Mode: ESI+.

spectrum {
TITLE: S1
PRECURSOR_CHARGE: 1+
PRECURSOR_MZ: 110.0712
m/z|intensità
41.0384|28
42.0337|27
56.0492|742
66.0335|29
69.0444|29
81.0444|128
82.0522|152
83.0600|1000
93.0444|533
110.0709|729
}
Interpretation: Ion formula C5H8N3+; adduct and structure open. May be an in-source fragment. RT 538 s. Energy setting: 35.
Peaks: m/z 110.0709 C5H8N3+ (precursor); m/z 93.0444 C5H5N2+; m/z 83.0600 C4H7N2+; m/z 81.0444 C4H5N2+; m/z 56.0492 C3H6N+

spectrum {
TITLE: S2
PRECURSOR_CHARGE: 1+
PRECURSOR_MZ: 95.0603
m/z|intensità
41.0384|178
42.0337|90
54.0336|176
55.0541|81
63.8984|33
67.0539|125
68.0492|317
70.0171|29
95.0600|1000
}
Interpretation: Ion formula C5H7N2+; adduct and structure open. RT 539 s. Energy setting: 35.
Peaks: m/z 95.0600 C5H7N2+ (precursor); m/z 68.0492 C4H6N+; m/z 55.0541 C4H7+; m/z 54.0336 C3H4N+; m/z 42.0337 C2H4N+; m/z 41.0384 C3H5+

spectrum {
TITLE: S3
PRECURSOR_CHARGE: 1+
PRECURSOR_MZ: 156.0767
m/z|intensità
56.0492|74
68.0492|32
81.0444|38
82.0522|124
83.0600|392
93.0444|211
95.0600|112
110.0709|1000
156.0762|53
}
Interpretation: Putatively histidine (C6H9N3O2, [M+H]+): NC(Cc1cnc[nH]1)C(=O)O. Compound class: Organic acids and derivatives > Carboxylic acids and derivatives. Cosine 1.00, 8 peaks. RT 539 s. Energy setting: 35.
Peaks: m/z 156.0762 C6H10N3O2+ (precursor); m/z 110.0709 C5H8N3+ histidine immonium; m/z 95.0600 C5H7N2+; m/z 93.0444 C5H5N2+; m/z 83.0600 C4H7N2+ (*Cc1cnc[nH]1); m/z 81.0444 C4H5N2+ (*Cc1cnc[nH]1); m/z 68.0492 C4H6N+; m/z 56.0492 C3H6N+

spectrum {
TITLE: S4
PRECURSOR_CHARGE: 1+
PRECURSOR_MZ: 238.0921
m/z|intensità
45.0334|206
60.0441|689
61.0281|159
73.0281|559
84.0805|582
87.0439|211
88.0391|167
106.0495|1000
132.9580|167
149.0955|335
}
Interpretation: Ion formula C8H16NO7+; adduct and structure open. Likely class: Carboxylic acids and derivatives. RT 540 s. Energy setting: 35.
Peaks: m/z 106.0495 C3H8NO3+; m/z 88.0391 C3H6NO2+; m/z 87.0439 C4H7O2+; m/z 84.0805 C5H10N+; m/z 73.0281 C3H5O2+; m/z 61.0281 C2H5O2+; m/z 60.0441 C2H6NO+; m/z 45.0334 C2H5O+

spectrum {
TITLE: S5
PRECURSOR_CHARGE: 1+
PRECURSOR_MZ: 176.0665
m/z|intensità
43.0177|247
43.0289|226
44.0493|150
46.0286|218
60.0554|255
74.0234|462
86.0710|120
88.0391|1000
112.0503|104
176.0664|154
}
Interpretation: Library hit: Guanidinosuccinate; C5H9N3O4; [M+H]+; N=C(N)NC(CC(=O)O)C(=O)O. RT 541 s. Energy setting: 35.
Peaks: m/z 176.0664 C5H10N3O4+ (precursor); m/z 112.0503 C4H6N3O+; m/z 88.0391 C3H6NO2+; m/z 86.0710 C3H8N3+; m/z 74.0234 C2H4NO2+; m/z 46.0286 CH4NO+; m/z 44.0493 C2H6N+; m/z 43.0177 C2H3O+

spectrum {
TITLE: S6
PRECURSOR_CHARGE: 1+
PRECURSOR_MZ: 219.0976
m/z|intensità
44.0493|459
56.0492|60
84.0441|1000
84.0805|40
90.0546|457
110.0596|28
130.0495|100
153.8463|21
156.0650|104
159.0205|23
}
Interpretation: Gamma-Glutamylalanine, C8H14N2O5, [M+H]+, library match (level 2). SMILES CC(NC(=O)CCC(N)C(=O)O)C(=O)O. Compound class: Organic acids and derivatives / Carboxylic acids and derivatives. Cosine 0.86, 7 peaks. RT 541 s. Energy setting: 35.
Peaks: m/z 156.0650 C7H10NO3+; m/z 130.0495 C5H8NO3+; m/z 110.0596 C6H8NO+; m/z 90.0546 C3H8NO2+; m/z 84.0805 C5H10N+; m/z 84.0441 C4H6NO+; m/z 56.0492 C3H6N+; m/z 44.0493 C2H6N+

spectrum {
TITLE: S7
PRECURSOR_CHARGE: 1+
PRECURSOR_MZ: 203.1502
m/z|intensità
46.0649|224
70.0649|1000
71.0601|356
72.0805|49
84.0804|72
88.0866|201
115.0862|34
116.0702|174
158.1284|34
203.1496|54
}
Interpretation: Likely formula C8H18N4O2 ([M+H]+, ion C8H19N4O2+). RT 542 s. Energy setting: 35.
Peaks: m/z 203.1496 C8H19N4O2+ (precursor); m/z 116.0702 C5H10NO2+; m/z 88.0866 C3H10N3+; m/z 84.0804 C5H10N+; m/z 72.0805 C4H10N+; m/z 71.0601 C3H7N2+; m/z 70.0649 C4H8N+; m/z 46.0649 C2H8N+

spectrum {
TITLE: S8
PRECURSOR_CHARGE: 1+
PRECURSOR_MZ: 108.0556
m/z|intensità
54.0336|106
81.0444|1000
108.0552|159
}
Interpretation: Likely formula C5H5N3 ([M+H]+, ion C5H6N3+). RT 543 s. Energy setting: 35.
Peaks: m/z 108.0552 C5H6N3+ (precursor); m/z 81.0444 C4H5N2+; m/z 54.0336 C3H4N+
Structure candidates for C5H5N3 [M+H]+, most likely first: 2-(1H-imidazol-5-yl)acetonitrile, N#CCc1cnc[nH]1 (24%); not listed (76%)

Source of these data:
Source: Homo sapiens
MS platform: Thermo Orbitrap Fusion Lumos Tribrid
Time: day 28 after CAR T infusion
Clinical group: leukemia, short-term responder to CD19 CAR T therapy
Method: HILIC positive
Material: bone marrow serum
Treatment: CD19 CAR T cell therapy
Run details: sample source: Bone marrow serum
Title: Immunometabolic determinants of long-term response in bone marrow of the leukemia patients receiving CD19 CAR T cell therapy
